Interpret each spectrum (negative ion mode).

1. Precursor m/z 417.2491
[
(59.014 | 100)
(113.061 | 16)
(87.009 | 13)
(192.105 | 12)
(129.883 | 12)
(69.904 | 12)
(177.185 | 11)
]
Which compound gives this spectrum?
Ion formula C21H37O8-; adduct and structure open. Eluted at 7.5 min. CE 30.
Peaks: m/z 113.061 C6H9O2- | m/z 87.009 C3H3O3- | m/z 59.014 C2H3O2-

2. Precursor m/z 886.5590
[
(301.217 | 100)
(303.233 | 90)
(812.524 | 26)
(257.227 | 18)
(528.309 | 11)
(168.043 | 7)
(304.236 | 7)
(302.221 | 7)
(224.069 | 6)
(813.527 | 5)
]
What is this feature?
Lipid: PC 20:4_20:5 (C48H78NO8P, [M+CH3COO]-). Eluted at 7.4 min. CE 30.
Peaks: m/z 812.524 C47H75NO8P- (C3H6O2 lost) | m/z 528.309 C27H47NO7P- | m/z 303.233 C20H31O2- | m/z 301.217 C20H29O2- | m/z 257.227 C19H29- | m/z 224.069 C7H15NO5P- | m/z 168.043 C4H11NO4P-

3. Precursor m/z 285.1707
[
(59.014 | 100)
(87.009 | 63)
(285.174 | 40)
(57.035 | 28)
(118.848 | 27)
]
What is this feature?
Ion formula C15H25O5-; adduct and structure open. Eluted at 7.4 min. CE 30.
Peaks: m/z 285.174 C15H25O5- (precursor) | m/z 87.009 C3H3O3- (C12H22O2 lost) | m/z 59.014 C2H3O2- | m/z 57.035 C3H5O-

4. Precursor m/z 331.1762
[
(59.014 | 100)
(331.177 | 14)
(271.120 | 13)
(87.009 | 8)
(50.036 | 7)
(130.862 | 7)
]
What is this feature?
Ion formula C16H27O7-; adduct and structure open. Eluted at 7.4 min. CE 30.
Peaks: m/z 331.177 C16H27O7- (precursor) | m/z 87.009 C3H3O3- | m/z 59.014 C2H3O2-

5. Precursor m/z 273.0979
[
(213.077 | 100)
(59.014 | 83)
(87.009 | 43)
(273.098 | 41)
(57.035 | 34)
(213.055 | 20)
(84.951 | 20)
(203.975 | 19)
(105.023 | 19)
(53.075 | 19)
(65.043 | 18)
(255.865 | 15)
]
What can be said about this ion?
Ion formula C12H17O7-; adduct and structure open. Eluted at 7.5 min. CE 30.
Peaks: m/z 273.098 C12H17O7- (precursor) | m/z 213.077 C10H13O5- (C2H4O2 lost) | m/z 87.009 C3H3O3- (C9H14O4 lost) | m/z 59.014 C2H3O2- | m/z 57.035 C3H5O-

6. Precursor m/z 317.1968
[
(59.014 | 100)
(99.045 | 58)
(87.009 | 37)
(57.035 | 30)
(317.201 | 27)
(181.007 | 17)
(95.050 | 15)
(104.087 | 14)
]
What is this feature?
Ion formula C16H29O6-; adduct and structure open. Eluted at 7.4 min. CE 30.
Peaks: m/z 99.045 C5H7O2- | m/z 95.050 C6H7O- | m/z 87.009 C3H3O3- | m/z 59.014 C2H3O2- | m/z 57.035 C3H5O-

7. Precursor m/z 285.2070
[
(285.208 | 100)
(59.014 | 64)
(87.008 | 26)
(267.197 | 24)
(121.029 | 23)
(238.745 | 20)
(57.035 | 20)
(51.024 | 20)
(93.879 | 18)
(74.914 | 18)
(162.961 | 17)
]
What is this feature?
Ion formula C16H29O4-; adduct and structure open. Eluted at 7.5 min. CE 30.
Peaks: m/z 285.208 C16H29O4- (precursor) | m/z 267.197 C16H27O3- (H2O lost) | m/z 121.029 C7H5O2- (C9H24O2 lost) | m/z 87.008 C3H3O3- (C13H26O lost) | m/z 59.014 C2H3O2- | m/z 57.035 C3H5O- | m/z 51.024 C4H3-

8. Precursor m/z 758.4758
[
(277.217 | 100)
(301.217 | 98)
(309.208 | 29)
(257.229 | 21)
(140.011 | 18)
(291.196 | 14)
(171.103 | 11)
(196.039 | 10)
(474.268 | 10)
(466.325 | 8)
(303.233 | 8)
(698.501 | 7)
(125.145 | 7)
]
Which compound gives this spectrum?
[M-H]- of PE 18:3_20:5, C43H70NO8P (rule-based lipid annotation). Eluted at 7.4 min. CE 30.
Peaks: m/z 303.233 C20H31O2- | m/z 301.217 C20H29O2- | m/z 291.196 C18H27O3- | m/z 277.217 C18H29O2- | m/z 171.103 C9H15O3- | m/z 140.011 C2H7NO4P-

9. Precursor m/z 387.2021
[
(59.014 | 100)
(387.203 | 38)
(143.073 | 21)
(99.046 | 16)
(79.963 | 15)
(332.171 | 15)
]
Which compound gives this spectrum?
Ion formula C19H31O8-; adduct and structure open. Eluted at 7.4 min. CE 30.
Peaks: m/z 387.203 C19H31O8- (precursor) | m/z 99.046 C5H7O2- | m/z 59.014 C2H3O2-

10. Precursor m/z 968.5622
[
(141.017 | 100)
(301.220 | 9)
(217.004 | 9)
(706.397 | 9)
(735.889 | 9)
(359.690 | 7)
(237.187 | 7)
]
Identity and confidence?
Unassigned. Eluted at 7.4 min. CE 30.

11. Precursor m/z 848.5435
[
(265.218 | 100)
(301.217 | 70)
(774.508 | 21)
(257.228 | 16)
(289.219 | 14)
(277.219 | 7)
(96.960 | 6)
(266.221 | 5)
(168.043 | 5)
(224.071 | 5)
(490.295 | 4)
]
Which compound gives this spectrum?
PC 17:2_20:5, C45H76NO8P, [M+CH3COO]-; phosphatidylcholine by its class-specific fragments. Chain lengths come from the fragments; sn-positions and double-bond positions are open. Eluted at 7.4 min. CE 30.
Peaks: m/z 774.508 C44H73NO8P- (C3H6O2 lost) | m/z 301.217 C20H29O2- | m/z 265.218 C17H29O2- | m/z 257.228 C19H29- | m/z 168.043 C4H11NO4P-

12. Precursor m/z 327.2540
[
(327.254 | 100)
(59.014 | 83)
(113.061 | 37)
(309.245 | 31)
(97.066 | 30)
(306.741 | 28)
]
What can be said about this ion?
Ion formula C19H35O4-; adduct and structure open. Eluted at 7.4 min. CE 30.
Peaks: m/z 327.254 C19H35O4- (precursor) | m/z 113.061 C6H9O2- | m/z 97.066 C6H9O- | m/z 59.014 C2H3O2-

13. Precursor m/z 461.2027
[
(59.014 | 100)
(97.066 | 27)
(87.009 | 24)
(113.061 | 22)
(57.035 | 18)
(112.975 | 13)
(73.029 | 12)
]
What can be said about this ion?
Ion formula C21H33O11-; adduct and structure open. Eluted at 7.5 min. CE 30.
Peaks: m/z 113.061 C6H9O2- | m/z 97.066 C6H9O- | m/z 87.009 C3H3O3- | m/z 73.029 C3H5O2- | m/z 59.014 C2H3O2- | m/z 57.035 C3H5O-

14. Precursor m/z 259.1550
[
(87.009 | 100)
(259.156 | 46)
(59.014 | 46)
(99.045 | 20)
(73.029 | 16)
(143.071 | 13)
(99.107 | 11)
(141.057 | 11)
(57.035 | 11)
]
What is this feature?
Ion formula C13H23O5-; adduct and structure open. Eluted at 7.5 min. CE 30.
Peaks: m/z 259.156 C13H23O5- (precursor) | m/z 143.071 C7H11O3- (C6H12O2 lost) | m/z 99.045 C5H7O2- (C8H16O3 lost) | m/z 87.009 C3H3O3- (C10H20O2 lost) | m/z 73.029 C3H5O2- (C10H18O3 lost) | m/z 59.014 C2H3O2- | m/z 57.035 C3H5O-

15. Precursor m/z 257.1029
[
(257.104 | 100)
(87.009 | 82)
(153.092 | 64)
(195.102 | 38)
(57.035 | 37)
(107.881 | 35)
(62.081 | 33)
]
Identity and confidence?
Ion formula C12H17O6-; adduct and structure open. Eluted at 7.4 min. CE 30.
Peaks: m/z 257.104 C12H17O6- (precursor) | m/z 195.102 C11H15O3- (CH2O3 lost) | m/z 153.092 C9H13O2- (C3H4O4 lost) | m/z 87.009 C3H3O3- (C9H14O3 lost) | m/z 57.035 C3H5O-

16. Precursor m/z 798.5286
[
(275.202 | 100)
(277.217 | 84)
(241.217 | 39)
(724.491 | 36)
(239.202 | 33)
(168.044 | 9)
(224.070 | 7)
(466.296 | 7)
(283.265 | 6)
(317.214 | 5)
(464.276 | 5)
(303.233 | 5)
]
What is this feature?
PC 33:4, C41H74NO8P, [M+CH3COO]-; phosphatidylcholine by its class-specific fragments. Eluted at 7.5 min. CE 30.
Peaks: m/z 724.491 C40H71NO8P- (C3H6O2 lost) | m/z 303.233 C20H31O2- | m/z 283.265 C18H35O2- | m/z 277.217 C18H29O2- | m/z 275.202 C18H27O2- | m/z 241.217 C15H29O2- | m/z 239.202 C15H27O2- | m/z 168.044 C4H11NO4P-

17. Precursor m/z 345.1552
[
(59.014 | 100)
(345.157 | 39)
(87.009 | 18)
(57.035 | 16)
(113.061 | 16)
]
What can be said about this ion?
Ion formula C16H25O8-; adduct and structure open. Eluted at 7.4 min. CE 30.
Peaks: m/z 345.157 C16H25O8- (precursor) | m/z 113.061 C6H9O2- | m/z 87.009 C3H3O3- | m/z 59.014 C2H3O2- | m/z 57.035 C3H5O-

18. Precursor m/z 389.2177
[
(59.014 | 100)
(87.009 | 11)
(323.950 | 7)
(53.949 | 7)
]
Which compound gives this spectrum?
Ion formula C19H33O8-; adduct and structure open. Eluted at 7.5 min. CE 30.
Peaks: m/z 87.009 C3H3O3- | m/z 59.014 C2H3O2-

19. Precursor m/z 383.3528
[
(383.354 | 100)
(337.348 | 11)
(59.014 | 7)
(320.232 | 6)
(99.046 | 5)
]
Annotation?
Ion formula C24H47O3-; adduct and structure open. Eluted at 7.4 min. CE 30.
Peaks: m/z 383.354 C24H47O3- (precursor) | m/z 337.348 C23H45O- (CH2O2 lost) | m/z 99.046 C5H7O2- | m/z 59.014 C2H3O2-

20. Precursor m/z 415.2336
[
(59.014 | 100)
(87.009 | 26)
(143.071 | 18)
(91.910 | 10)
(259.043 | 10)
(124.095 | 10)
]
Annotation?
Ion formula C21H35O8-; adduct and structure open. Eluted at 7.4 min. CE 30.
Peaks: m/z 143.071 C7H11O3- | m/z 87.009 C3H3O3- | m/z 59.014 C2H3O2-

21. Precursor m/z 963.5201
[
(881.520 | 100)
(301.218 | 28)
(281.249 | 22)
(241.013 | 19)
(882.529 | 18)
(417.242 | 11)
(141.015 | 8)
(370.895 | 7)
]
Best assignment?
No confident match or formula. Eluted at 7.4 min. CE 30.

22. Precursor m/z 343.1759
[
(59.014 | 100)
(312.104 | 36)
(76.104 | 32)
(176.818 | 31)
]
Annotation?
Ion formula C17H27O7-; adduct and structure open. Eluted at 7.4 min. CE 30.
Peaks: m/z 59.014 C2H3O2-

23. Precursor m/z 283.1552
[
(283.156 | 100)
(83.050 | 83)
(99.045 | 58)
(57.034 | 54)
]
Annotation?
Ion formula C15H23O5-; adduct and structure open. Eluted at 7.5 min. CE 30.
Peaks: m/z 283.156 C15H23O5- (precursor) | m/z 99.045 C5H7O2- (C10H16O3 lost) | m/z 83.050 C5H7O- | m/z 57.034 C3H5O-

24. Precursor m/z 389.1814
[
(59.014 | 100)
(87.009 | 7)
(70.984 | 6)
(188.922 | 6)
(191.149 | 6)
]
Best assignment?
Ion formula C18H29O9-; adduct and structure open. Eluted at 7.4 min. CE 30.
Peaks: m/z 87.009 C3H3O3- | m/z 59.014 C2H3O2-

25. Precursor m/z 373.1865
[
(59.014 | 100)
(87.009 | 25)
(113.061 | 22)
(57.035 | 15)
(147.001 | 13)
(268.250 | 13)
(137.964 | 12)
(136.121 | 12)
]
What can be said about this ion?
Ion formula C18H29O8-; adduct and structure open. Eluted at 7.5 min. CE 30.
Peaks: m/z 113.061 C6H9O2- | m/z 87.009 C3H3O3- | m/z 59.014 C2H3O2- | m/z 57.035 C3H5O-

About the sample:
Acquired on: Thermo Orbitrap ID-X Tribrid
This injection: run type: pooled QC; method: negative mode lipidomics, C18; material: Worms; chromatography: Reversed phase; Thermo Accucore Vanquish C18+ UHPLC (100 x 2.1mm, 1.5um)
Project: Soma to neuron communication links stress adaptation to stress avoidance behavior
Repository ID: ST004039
